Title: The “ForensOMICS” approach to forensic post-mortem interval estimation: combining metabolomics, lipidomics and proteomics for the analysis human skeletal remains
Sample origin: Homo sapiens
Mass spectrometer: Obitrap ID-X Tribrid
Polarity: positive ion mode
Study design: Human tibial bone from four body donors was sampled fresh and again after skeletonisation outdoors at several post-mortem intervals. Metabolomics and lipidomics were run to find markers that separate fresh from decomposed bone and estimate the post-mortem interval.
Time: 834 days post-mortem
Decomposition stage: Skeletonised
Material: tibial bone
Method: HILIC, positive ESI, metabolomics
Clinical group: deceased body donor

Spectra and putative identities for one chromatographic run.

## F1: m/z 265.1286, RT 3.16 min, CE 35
56.0594, 3
69.0693, 3
70.0647, 98 (C4H8N+)
80.0490, 8 (C5H6N+)
94.0282, 47 (C5H4NO+)
115.0860, 100 (C5H11N2O+)
121.1330, 3
123.0546, 9 (C6H7N2O+)
127.0859, 14 (C6H11N2O+)
129.9949, 4
151.0495, 12 (C7H7N2O2+)
155.0809, 8 (C7H11N2O2+)
172.1076, 7 (C7H14N3O2+ loss of C5H3NO)
201.1285, 3
What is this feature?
Likely formula C12H16N4O3 ([M+H]+, ion C12H17N4O3+). Class: Carboxylic acids and derivatives. (p = 0.97)

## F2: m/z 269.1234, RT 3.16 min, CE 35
56.0491, 7 (C3H6N+)
64.9012, 3
70.0647, 100 (C4H8N+)
86.0961, 3
93.0601, 3
99.0548, 16 (C4H7N2O+)
112.1541, 3
115.0860, 3
127.0497, 16 (C5H7N2O2+)
128.0700, 3
145.0600, 6 (C5H9N2O3+)
155.0443, 3
167.9983, 3
224.1021, 8 (C10H14N3O3+ loss of CH3NO)
Best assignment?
Likely formula C11H16N4O4 ([M+H]+, ion C11H17N4O4+). Class: Carboxylic acids and derivatives. (p = 0.99).
Ranked candidates for C11H16N4O4 [M+H]+: CN1CC(=O)N(CC(=O)N2CCCC2C(N)=O)C1=O (in silico), p=0.16; something else, p=0.84

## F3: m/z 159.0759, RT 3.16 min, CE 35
53.0383, 2
55.0175, 37 (C3H3O+)
55.0539, 31 (C4H7+)
56.0492, 41 (C3H6N+)
70.0648, 19 (C4H8N+ loss of C2H3NO3)
72.0440, 4 (C3H6NO+ loss of C3H5NO2)
81.0331, 3
82.0283, 2
98.0596, 100 (C5H8NO+ loss of CH3NO2)
100.0388, 6 (C4H6NO2+ loss of C2H5NO)
100.0752, 4
114.0545, 2
115.0860, 5 (C5H11N2O+ loss of CO2)
159.0758, 3 (precursor)
Annotation?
The ion is C6H11N2O3+. (p = 0.99).
Ranked candidates for C6H10N2O3 [M+H]+: (5-oxopyrrolidin-2-yl)methylcarbamic acid, O=C(O)NCC1CCC(=O)N1, p=0.08; 3-(2-oxo-1,3-oxazolidin-5-yl)propanamide, NC(=O)CCC1CNC(=O)O1, p=0.05; (6-oxopiperidin-3-yl)carbamic acid, O=C(O)NC1CCC(=O)NC1, p=0.03; something else, p=0.84

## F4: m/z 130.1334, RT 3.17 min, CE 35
57.0695, 8 (C4H9+ loss of C2H7N3)
58.0473, 2
60.0552, 8
67.0538, 2
70.0647, 5 (C4H8N+ loss of C2H8N2)
71.0851, 6 (C5H11+ loss of CH5N3)
74.0960, 5 (C4H12N+ loss of C2H4N2)
84.0804, 4
86.0961, 4
88.1116, 100 (C5H14N+ loss of CH2N2)
130.1333, 26 (precursor)
Identity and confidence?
Likely formula C6H15N3 ([M+H]+, ion C6H16N3+). Class: Organonitrogen compounds. (p = 0.99).
Ranked candidates for C6H15N3 [M+H]+: 2-pentylguanidine, CCCCCN=C(N)N, p=0.06; 2-(3-methylbutyl)guanidine, CC(C)CCN=C(N)N, p=0.05; something else, p=0.89

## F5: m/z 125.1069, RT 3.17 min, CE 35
57.0695, 5 (C4H9+ loss of C3H4N2)
69.0443, 4 (C3H5N2+ loss of C4H8)
70.0648, 16 (C4H8N+ loss of C3H5N)
77.8846, 4
82.0521, 14
83.0599, 10 (C4H7N2+ loss of C3H6)
95.0599, 10 (C5H7N2+ loss of C2H6)
96.0676, 7
97.0755, 5 (C5H9N2+ loss of C2H4)
107.0597, 5
109.0755, 16 (C6H9N2+ loss of CH4)
109.9283, 4
110.0833, 13
125.1068, 100 (precursor)
What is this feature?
The ion is C7H13N2+. (p = 1.00)

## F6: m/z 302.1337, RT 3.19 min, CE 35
58.0649, 16 (C3H8N+)
59.0600, 11 (C2H7N2+)
68.0492, 12 (C4H6N+)
77.0131, 9 (C4HN2+)
86.0596, 37 (C4H8NO+)
86.0622, 9
104.0700, 21 (C4H10NO2+)
114.0544, 100 (C5H8NO2+)
142.0492, 44 (C6H8NO3+)
147.0757, 13 (C5H11N2O3+)
152.8886, 10
171.0757, 30 (C7H11N2O3+)
199.0705, 23 (C8H11N2O4+)
284.1234, 23 (C12H18N3O5+ loss of H2O)
Which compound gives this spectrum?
Likely formula C12H19N3O6 ([M+H]+, ion C12H20N3O6+). Class: Carboxylic acids and derivatives. (p = 0.76)

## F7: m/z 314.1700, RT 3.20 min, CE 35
70.0647, 34 (C4H8N+)
77.1118, 4
98.0595, 100 (C5H8NO+)
103.0384, 4 (C4H7O3+)
126.0543, 48 (C6H8NO2+)
133.0105, 4
152.9230, 4
160.0686, 4
164.9643, 5
211.1432, 54 (C11H19N2O2+)
224.1023, 5 (C10H14N3O3+ loss of C4H10O2)
Identity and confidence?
Likely formula C14H23N3O5 ([M+H]+, ion C14H24N3O5+). (p = 0.98).
Ranked candidates for C14H23N3O5 [M+H]+: CC(C)CC(NC(=O)C1CCCN1C=O)C(=O)NCC(=O)O (in silico), p=0.08; CCC(C)C(NC(=O)C1CCCN1C=O)C(=O)NCC(=O)O (in silico), p=0.08; something else, p=0.84

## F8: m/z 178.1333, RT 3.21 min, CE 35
56.0491, 1 (C3H6N+)
58.0648, 1 (C3H8N+)
70.0647, 2 (C4H8N+)
91.0537, 2 (C7H7+ loss of C3H9N3)
108.0802, 2 (C7H10N+ loss of C3H6N2)
119.0485, 2
120.0801, 1 (C8H10N+ loss of C2H6N2)
123.0909, 1 (C7H11N2+ loss of C3H5N)
134.0959, 1 (C9H12N+ loss of CH4N2)
135.0910, 2 (C8H11N2+ loss of C2H5N)
137.1066, 2 (C8H13N2+ loss of C2H3N)
161.1065, 1 (C10H13N2+ loss of NH3)
176.1172, 1
178.1331, 100 (precursor)
Annotation?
The ion is C10H16N3+. (p = 0.99)

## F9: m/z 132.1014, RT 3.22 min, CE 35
58.0648, 59 (C3H8N+ loss of C3H6O2)
59.0726, 32
86.0960, 5 (C5H12N+ loss of CH2O2)
132.1013, 100 (precursor)
Best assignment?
The ion is C6H14NO2+. (p = 1.00).
Ranked candidates for C6H13NO2 [M+H]+: Alanine betaine, CC(C(=O)[O-])[N+](C)(C)C, p=0.14; something else, p=0.86

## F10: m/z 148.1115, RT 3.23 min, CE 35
56.0502, 2
64.9269, 4
79.0538, 4 (C6H7+ loss of C4H7N)
81.9656, 2
106.0647, 4 (C7H8N+ loss of C3H6)
107.0724, 21 (C7H9N+•)
109.8704, 2
118.0652, 2 (C8H8N+ loss of C2H6)
120.0801, 2 (C8H10N+ loss of C2H4)
123.0261, 2
124.0752, 5
132.0801, 6 (C9H10N+ loss of CH4)
133.0878, 3
148.1114, 100 (precursor)
Which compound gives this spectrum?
The ion is C10H14N+. (p = 0.97)

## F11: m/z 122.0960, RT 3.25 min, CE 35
80.0491, 15 (C5H6N+ loss of C3H6)
82.9668, 3
92.0491, 5 (C6H6N+ loss of C2H6)
93.0569, 3
94.0646, 29 (C6H8N+ loss of C2H4)
98.8642, 3
106.0648, 5 (C7H8N+ loss of CH4)
107.0724, 46 (C7H9N+•)
122.0958, 100 (precursor)
Best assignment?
Likely formula C8H11N ([M+H]+, ion C8H12N+). (p = 0.90)

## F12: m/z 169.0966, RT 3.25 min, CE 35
68.0491, 2
70.0647, 73 (C4H8N+ loss of C4H5NO2)
73.1005, 1
98.0595, 100 (C5H8NO+ loss of C3H5NO)
99.0912, 1
100.0752, 7 (C5H10NO+ loss of C3H3NO)
126.0544, 6 (C6H8NO2+ loss of C2H5N)
135.1460, 1
169.0965, 6 (precursor)
Which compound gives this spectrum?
The ion is C8H13N2O2+. (p = 1.00)

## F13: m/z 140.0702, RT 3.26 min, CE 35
53.9515, 3
70.0648, 100 (C4H8N+ loss of C3H2O2)
112.0751, 9 (C6H10NO+ loss of CO)
116.9717, 4
Annotation?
The ion is C7H10NO2+. Possibly formed in the source. (p = 1.00)

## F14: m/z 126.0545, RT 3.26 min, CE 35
53.0383, 8 (C4H5+ loss of C2H3NO2)
54.0335, 4 (C3H4N+ loss of C3H4O2)
55.0176, 2 (C3H3O+ loss of C3H5NO)
56.0491, 5 (C3H6N+ loss of C3H2O2)
68.0128, 2
68.9968, 2 (C3HO2+ loss of C3H7N)
70.0647, 46 (C4H8N+ loss of C2O2)
71.0124, 8
80.0490, 4 (C5H6N+ loss of CH2O2)
81.0331, 6
98.0595, 26 (C5H8NO+ loss of CO)
108.0439, 5 (C6H6NO+ loss of H2O)
109.0282, 2
126.0544, 100 (precursor)
What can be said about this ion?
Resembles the [M+H]+ spectrum of 4-Methylcatechol (Cc1ccc(O)c(O)c1, m/z 125.0597); the precursor differs by +N -CH. That gives C6H7NO2 ([M+H]+). The scaffold is a hypothesis.

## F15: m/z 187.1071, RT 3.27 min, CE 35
70.0647, 99 (C4H8N+)
83.0851, 20 (C6H11+)
86.0597, 13 (C4H8NO+)
88.0211, 40
88.0752, 100 (C4H10NO+ loss of C4H5NO2)
98.0595, 72 (C5H8NO+ loss of C3H7NO2)
159.1121, 43 (C7H15N2O2+ loss of CO)
160.1637, 15
What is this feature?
The ion is C8H15N2O3+. Class: Carboxylic acids and derivatives. (p = 0.99)

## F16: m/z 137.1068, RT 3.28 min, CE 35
54.0721, 1
95.0598, 17 (C5H7N2+ loss of C3H6)
96.0677, 9
109.0756, 2 (C6H9N2+ loss of C2H4)
117.9029, 2
119.8434, 2
122.0835, 2 (C7H10N2+•)
123.9469, 2
137.1067, 100 (precursor)
What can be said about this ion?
The ion is C8H13N2+. (p = 1.00)

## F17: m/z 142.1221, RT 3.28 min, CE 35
51.9554, 11
55.0539, 26 (C4H7+ loss of C4H9NO)
56.0284, 11
58.0648, 12 (C3H8N+ loss of C5H8O)
81.0832, 8
81.9374, 8
82.0646, 21 (C5H8N+ loss of C3H8O)
86.0596, 25 (C4H8NO+ loss of C4H8)
142.1219, 100 (precursor)
What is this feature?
The ion is C8H16NO+. (p = 0.96)

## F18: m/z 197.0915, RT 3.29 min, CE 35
70.0648, 32 (C4H8N+)
98.0596, 100 (C5H8NO+ loss of C4H5NO2)
126.0544, 22 (C6H8NO2+ loss of C3H5NO)
169.0965, 2
197.0914, 3 (precursor)
What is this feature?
The ion is C9H13N2O3+. (p = 0.99).
Ranked candidates for C9H14N2O4 [M+H-H2O]+: 2-[[2-(2-oxopyrrolidin-1-yl)acetyl]amino]propanoic acid, CC(NC(=O)CN1CCCC1=O)C(=O)O, p=0.23; something else, p=0.77

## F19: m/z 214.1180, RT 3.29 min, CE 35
70.0648, 25 (C4H8N+)
72.0804, 2
84.0804, 5 (C5H10N+)
98.0596, 100 (C5H8NO+)
126.0544, 40 (C6H8NO2+ loss of C3H8N2O)
129.1017, 6 (C6H13N2O+ loss of C3H3NO2)
169.0965, 14 (C8H13N2O2+ loss of CH3NO)
196.1074, 2
197.0914, 3
What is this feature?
Likely formula C9H15N3O3 ([M+H]+, ion C9H16N3O3+). Class: Carboxylic acids and derivatives. (p = 0.91).
Ranked candidates for C9H15N3O3 [M+H]+: CC(NC(=O)C1CCCN1C=O)C(N)=O (in silico), p=0.13; 2-[[2-(2-oxopyrrolidin-1-yl)acetyl]amino]propanamide, CC(NC(=O)CN1CCCC1=O)C(N)=O, p=0.08; something else, p=0.79

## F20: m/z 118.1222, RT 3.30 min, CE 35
51.9822, 1
58.0648, 10 (C3H8N+ loss of C3H8O)
59.0726, 3
72.0804, 5 (C4H10N+ loss of C2H6O)
74.0597, 3
86.0960, 100 (C5H12N+ loss of CH4O)
100.1116, 5 (C6H14N+ loss of H2O)
101.1193, 4
118.1221, 16 (precursor)
What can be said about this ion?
The ion is C6H16NO+. (p = 1.00)

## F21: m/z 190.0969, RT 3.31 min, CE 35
91.0538, 2
103.0537, 9 (C8H7+ loss of C2H5N3O)
120.0802, 100 (C8H10N+ loss of C2H2N2O)
162.1018, 4 (C9H12N3+ loss of CO)
190.0967, 13 (precursor)
Identity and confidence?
Likely formula C10H11N3O ([M+H]+, ion C10H12N3O+). (p = 0.98).
Ranked candidates for C10H11N3O [M+H]+: 2-amino-4-benzyl-1,4-dihydroimidazol-5-one, NC1=NC(Cc2ccccc2)C(=O)N1, p=0.13; something else, p=0.87

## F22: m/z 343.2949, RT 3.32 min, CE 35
70.0648, 2
71.0850, 2 (C5H11+)
81.0692, 1 (C6H9+)
83.0851, 1 (C6H11+)
85.1007, 1 (C6H13+)
95.0850, 3 (C7H11+)
109.1006, 3 (C8H13+)
183.1734, 3 (C12H23O+)
240.2312, 100 (C15H30NO+)
Annotation?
Lauramidopropyl betaine, C19H38N2O3, [M+H]+, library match (level 2). SMILES C(=O)([O-])C[N+](C)(C)CCCNC(=O)CCCCCCCCCCC Branching and double-bond position are not determined by this spectrum. Class: Organic acids and derivatives / Carboxylic acids and derivatives.

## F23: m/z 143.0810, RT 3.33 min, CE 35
56.0491, 9 (C3H6N+ loss of C3H5NO2)
70.0647, 100 (C4H8N+ loss of C2H3NO2)
84.0439, 38 (C4H6NO+ loss of C2H5NO)
86.9563, 4
97.0756, 10 (C5H9N2+ loss of CH2O2)
98.0595, 27 (C5H8NO+ loss of CH3NO)
115.0861, 28 (C5H11N2O+ loss of CO)
122.1459, 5
Annotation?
The ion is C6H11N2O2+. (p = 0.99)

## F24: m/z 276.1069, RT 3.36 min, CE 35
84.0438, 9 (C4H6NO+)
96.0438, 8 (C5H6NO+)
97.0279, 5 (C5H5O2+)
98.0596, 8 (C5H8NO+)
119.1609, 4
126.0543, 17 (C6H8NO2+)
138.0544, 100 (C7H8NO2+)
144.0648, 18 (C6H10NO3+)
168.0647, 6 (C8H10NO3+)
178.9933, 4
186.0753, 9 (C8H12NO4+ loss of C3H6O3)
205.8068, 4
Identity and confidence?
The ion is C11H18NO7+. Class: Organooxygen compounds. (p = 1.00)

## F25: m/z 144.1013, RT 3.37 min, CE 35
56.0492, 24 (C3H6N+ loss of C4H8O2)
67.0538, 23 (C5H7+ loss of C2H7NO2)
70.0647, 100 (C4H8N+ loss of C3H6O2)
84.0805, 39 (C5H10N+ loss of C2H4O2)
85.0644, 75 (C5H9O+ loss of C2H5NO)
89.0719, 21
90.9681, 21
98.0596, 48 (C5H8NO+ loss of C2H6O)
102.0908, 78 (C5H12NO+ loss of C2H2O)
126.0267, 22
Which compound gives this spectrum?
The ion is C7H14NO2+. (p = 0.96)

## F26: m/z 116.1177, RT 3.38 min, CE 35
57.0695, 27 (C4H9+ loss of CH5N3)
58.0648, 52 (C3H8N+ loss of C2H6N2)
59.0726, 29
60.0553, 37
70.0647, 22 (C4H8N+ loss of CH6N2)
71.0680, 5
74.0960, 24 (C4H12N+ loss of CH2N2)
99.0913, 7 (C5H11N2+ loss of NH3)
116.1176, 100 (precursor)
Annotation?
The ion is C5H14N3+. (p = 0.99)

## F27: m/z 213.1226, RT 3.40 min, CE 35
53.9695, 5
57.9752, 5
70.0648, 87 (C4H8N+)
72.0805, 17 (C4H10N+)
85.9266, 5
88.0753, 18 (C4H10NO+)
98.0595, 100 (C5H8NO+)
126.0546, 14 (C6H8NO2+ loss of C4H9NO)
182.9701, 5
185.1276, 20 (C9H17N2O2+ loss of CO)
213.1229, 9 (precursor)
Identity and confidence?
Likely formula C10H16N2O3 ([M+H]+, ion C10H17N2O3+). Class: Carboxylic acids and derivatives. (p = 0.97).
Ranked candidates for C10H16N2O3 [M+H]+: 2-(morpholine-4-carbonyl)pyrrolidine-1-carbaldehyde, O=CN1CCCC1C(=O)N1CCOCC1, p=0.31; something else, p=0.69

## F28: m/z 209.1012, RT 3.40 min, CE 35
55.9308, 19
59.0489, 42 (C3H7O+)
87.0436, 83 (C4H7O2+)
87.0465, 17
89.0593, 44 (C4H9O2+)
103.0385, 100 (C4H7O3+)
143.8740, 19
What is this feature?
The ion is C8H17O6+. (p = 0.99)

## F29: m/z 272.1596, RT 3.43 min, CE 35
56.9253, 3
59.0602, 4 (C2H7N2+)
68.0491, 6 (C4H6N+)
70.0648, 3
72.0804, 4
86.0596, 100 (C4H8NO+)
92.9529, 3
124.1589, 3
129.1016, 8 (C6H13N2O+)
131.0809, 59 (C5H11N2O2+)
144.0650, 15 (C6H10NO3+)
192.0787, 3
210.8147, 3
235.0940, 3
What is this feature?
Likely formula C12H21N3O4 ([M+H]+, ion C12H22N3O4+). Class: Carboxylic acids and derivatives. (p = 0.97)

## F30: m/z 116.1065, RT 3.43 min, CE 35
57.0696, 13 (C4H9+ loss of C2H5NO)
58.0648, 90 (C3H8N+ loss of C3H6O)
59.0726, 44
60.0553, 9
70.0647, 70 (C4H8N+ loss of C2H6O)
71.0681, 20
74.0456, 9
81.8997, 7
116.1064, 100 (precursor)
Best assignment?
The ion is C6H14NO+. (p = 1.00).
Ranked candidates for C6H14NO [M]+: Acetonyltrimethylammonium, CC(=O)C[N+](C)(C)C, p=0.36; 2-methoxyethenyl(trimethyl)azanium, COC=C[N+](C)(C)C, p=0.04; trimethyl(prop-2-enoxy)azanium, C=CCO[N+](C)(C)C, p=0.03; something else, p=0.57
